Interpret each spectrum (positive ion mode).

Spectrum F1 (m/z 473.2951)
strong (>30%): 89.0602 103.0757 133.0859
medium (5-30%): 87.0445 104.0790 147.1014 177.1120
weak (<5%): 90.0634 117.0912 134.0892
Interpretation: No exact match. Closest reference: undecaethylene glycol, OCCOCCOCCOCCOCCOCCOCCOCCOCCOCCOCCO ([M+H]+ 503.3062), shifted by -30.0106 (-CH2O). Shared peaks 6, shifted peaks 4. Likely C21H44O11, observed as [M+H]+. Treat the relationship as a lead only. tR 161 s.
Annotated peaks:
87.0445 = C4H7O2+
89.0602 = C4H9O2+
103.0757 = C5H11O2+
117.0912 = C6H13O2+
133.0859 = C6H13O3+
147.1014 = C7H15O3+
177.1120 = C8H17O4+

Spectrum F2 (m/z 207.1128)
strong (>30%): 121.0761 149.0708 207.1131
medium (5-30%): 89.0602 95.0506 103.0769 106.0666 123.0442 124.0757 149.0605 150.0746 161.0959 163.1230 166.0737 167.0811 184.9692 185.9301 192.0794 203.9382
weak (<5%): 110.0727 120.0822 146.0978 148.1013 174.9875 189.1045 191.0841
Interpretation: Composition C11H15N2O2+; not identified further. Likely class: Benzene and substituted derivatives. Confidence 1.00. tR 136 s.
Annotated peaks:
121.0761 = C7H9N2+
123.0442 = C7H7O2+
124.0757 = C7H10NO+
149.0605 = C9H9O2+
149.0708 = C8H9N2O+
163.1230 = C10H15N2+
166.0737 = C8H10N2O2+•
167.0811 = C8H11N2O2+
207.1131 = C11H15N2O2+ (precursor)

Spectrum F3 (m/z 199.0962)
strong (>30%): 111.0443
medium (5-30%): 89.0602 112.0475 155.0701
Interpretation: Best ion formula, uncertain: C10H15O4+. Confidence 0.69. tR 143 s.
Annotated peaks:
89.0602 = C4H9O2+
111.0443 = C6H7O2+

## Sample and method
Organism: Homo sapiens
MS platform: Q Exactive
Preparation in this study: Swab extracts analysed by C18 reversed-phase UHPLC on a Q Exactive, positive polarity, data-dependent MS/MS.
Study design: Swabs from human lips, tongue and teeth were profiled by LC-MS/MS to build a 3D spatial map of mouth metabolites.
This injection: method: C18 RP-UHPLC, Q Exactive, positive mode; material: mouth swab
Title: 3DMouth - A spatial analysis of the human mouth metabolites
